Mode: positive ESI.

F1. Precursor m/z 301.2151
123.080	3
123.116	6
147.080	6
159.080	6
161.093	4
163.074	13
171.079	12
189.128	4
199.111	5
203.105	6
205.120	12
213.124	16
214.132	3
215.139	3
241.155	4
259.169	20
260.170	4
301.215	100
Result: Composition C20H29O2+; not identified further. Likely class: Prenol lipids. Eluted at 7.1 min.
Peaks:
- 123.080 C8H11O+
- 123.116 C9H15+
- 147.080 C10H11O+
- 159.080 C11H11O+
- 161.093 C11H13O+
- 163.074 C10H11O2+
- 171.079 C12H11O+
- 199.111 C14H15O+
- 203.105 C13H15O2+ loss of C7H14
- 205.120 C13H17O2+ loss of C7H12
- 213.124 C15H17O+ loss of C5H12O
- 215.139 C15H19O+ loss of C5H10O
- 241.155 C17H21O+ loss of C3H8O
- 259.169 C17H23O2+ loss of C3H6
- 301.215 C20H29O2+ (precursor)

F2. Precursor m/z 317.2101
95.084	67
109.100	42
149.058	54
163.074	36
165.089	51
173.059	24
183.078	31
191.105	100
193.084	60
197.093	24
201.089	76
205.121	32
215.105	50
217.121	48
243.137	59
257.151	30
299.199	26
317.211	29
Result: Composition C20H29O3+; not identified further. Likely class: Prenol lipids. Eluted at 7.7 min.
Peaks:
- 95.084 C7H11+
- 109.100 C8H13+
- 149.058 C9H9O2+
- 163.074 C10H11O2+
- 165.089 C10H13O2+
- 173.059 C11H9O2+
- 191.105 C12H15O2+
- 201.089 C13H13O2+
- 205.121 C13H17O2+
- 215.105 C14H15O2+
- 217.121 C14H17O2+
- 243.137 C16H19O2+ loss of C4H10O
- 257.151 C17H21O2+ loss of C3H8O
- 299.199 C20H27O2+ loss of H2O
- 317.211 C20H29O3+ (precursor)

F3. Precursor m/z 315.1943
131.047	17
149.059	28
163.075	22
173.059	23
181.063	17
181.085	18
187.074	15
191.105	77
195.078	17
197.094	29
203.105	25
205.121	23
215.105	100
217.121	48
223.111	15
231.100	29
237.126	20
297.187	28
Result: Composition C20H27O3+; not identified further. Eluted at 7.0 min.
Peaks:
- 131.047 C9H7O+
- 149.059 C9H9O2+
- 163.075 C10H11O2+
- 173.059 C11H9O2+
- 187.074 C12H11O2+
- 191.105 C12H15O2+
- 197.094 C14H13O+
- 203.105 C13H15O2+
- 205.121 C13H17O2+
- 215.105 C14H15O2+
- 217.121 C14H17O2+ loss of C6H10O
- 231.100 C14H15O3+ loss of C6H12
- 237.126 C17H17O+ loss of C3H10O2

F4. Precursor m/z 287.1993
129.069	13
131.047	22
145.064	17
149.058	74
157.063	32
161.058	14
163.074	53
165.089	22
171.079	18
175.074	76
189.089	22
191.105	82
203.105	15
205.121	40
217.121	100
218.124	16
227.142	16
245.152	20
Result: Composition C19H27O2+; not identified further. Likely class: Prenol lipids. Eluted at 7.1 min.
Peaks:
- 129.069 C10H9+
- 131.047 C9H7O+
- 145.064 C10H9O+
- 149.058 C9H9O2+
- 157.063 C11H9O+
- 161.058 C10H9O2+
- 163.074 C10H11O2+
- 165.089 C10H13O2+
- 171.079 C12H11O+
- 175.074 C11H11O2+
- 189.089 C12H13O2+ loss of C7H14
- 191.105 C12H15O2+ loss of C7H12
- 203.105 C13H15O2+ loss of C6H12
- 205.121 C13H17O2+ loss of C6H10
- 217.121 C14H17O2+ loss of C5H10
- 227.142 C16H19O+ loss of C3H8O
- 245.152 C16H21O2+ loss of C3H6

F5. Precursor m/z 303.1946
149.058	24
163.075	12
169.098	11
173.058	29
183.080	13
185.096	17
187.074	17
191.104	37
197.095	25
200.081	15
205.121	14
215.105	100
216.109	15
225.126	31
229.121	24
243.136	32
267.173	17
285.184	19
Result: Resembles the [M+H]+ spectrum of carnosol (CC(C)c1cc2c(c(O)c1O)C13CCCC(C)(C)C1CC2OC3=O, m/z 331.1904); the precursor differs by -CO. Ion C19H27O3+, neutral C19H26O3. Treat the relationship as a lead only. Eluted at 6.6 min.
Peaks:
- 149.058 C9H9O2+
- 163.075 C10H11O2+
- 173.058 C11H9O2+
- 185.096 C13H13O+
- 187.074 C12H11O2+
- 191.104 C12H15O2+
- 205.121 C13H17O2+ loss of C6H10O
- 215.105 C14H15O2+ loss of C5H12O
- 225.126 C16H17O+ loss of C3H10O2
- 229.121 C15H17O2+ loss of C4H10O
- 243.136 C16H19O2+ loss of C3H8O
- 267.173 C19H23O+ loss of 2 H2O
- 285.184 C19H25O2+ loss of H2O

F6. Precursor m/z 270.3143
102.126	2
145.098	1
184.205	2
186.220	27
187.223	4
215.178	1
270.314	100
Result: Composition C18H40N+; not identified further. Likely class: Organonitrogen compounds. Eluted at 6.7 min.
Peaks:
- 102.126 C6H16N+
- 184.205 C12H26N+ loss of C6H14
- 186.220 C12H28N+ loss of C6H12
- 270.314 C18H40N+ (precursor)

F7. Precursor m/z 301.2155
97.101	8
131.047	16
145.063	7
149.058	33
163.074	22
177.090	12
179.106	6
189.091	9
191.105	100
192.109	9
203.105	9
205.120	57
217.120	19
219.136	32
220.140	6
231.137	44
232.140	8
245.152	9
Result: Composition C20H29O2+; not identified further. Likely class: Prenol lipids. Eluted at 7.4 min.
Peaks:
- 97.101 C7H13+
- 131.047 C9H7O+
- 145.063 C10H9O+
- 149.058 C9H9O2+
- 163.074 C10H11O2+
- 177.090 C11H13O2+
- 179.106 C11H15O2+
- 189.091 C12H13O2+
- 191.105 C12H15O2+
- 203.105 C13H15O2+ loss of C7H14
- 205.120 C13H17O2+ loss of C7H12
- 217.120 C14H17O2+ loss of C6H12
- 219.136 C14H19O2+ loss of C6H10
- 231.137 C15H19O2+ loss of C5H10
- 245.152 C16H21O2+ loss of C4H8

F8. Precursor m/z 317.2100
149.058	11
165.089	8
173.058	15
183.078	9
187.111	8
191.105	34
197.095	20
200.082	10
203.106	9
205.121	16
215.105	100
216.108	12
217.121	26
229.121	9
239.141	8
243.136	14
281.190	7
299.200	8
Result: Composition C20H29O3+; not identified further. Eluted at 6.9 min.
Peaks:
- 149.058 C9H9O2+
- 165.089 C10H13O2+
- 173.058 C11H9O2+
- 187.111 C13H15O+
- 191.105 C12H15O2+
- 203.106 C13H15O2+
- 205.121 C13H17O2+
- 215.105 C14H15O2+
- 217.121 C14H17O2+
- 229.121 C15H17O2+ loss of C5H12O
- 239.141 C17H19O+ loss of C3H10O2
- 243.136 C16H19O2+ loss of C4H10O
- 281.190 C20H25O+ loss of 2 H2O
- 299.200 C20H27O2+ loss of H2O

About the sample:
Source given for the study: food metagenome
Mass spectrometer: maXis
Preparation in this study: Ethanol extraction of food and beverage samples; C18 reversed-phase UHPLC; Bruker maXis Impact Q-TOF; positive polarity LC-MS/MS with ramped collision energies.
Extract: ethanol
Material: food and beverage
Method: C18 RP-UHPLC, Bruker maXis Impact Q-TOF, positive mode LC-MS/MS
Data set: Global Foodomics dataset 3500
Tags: food
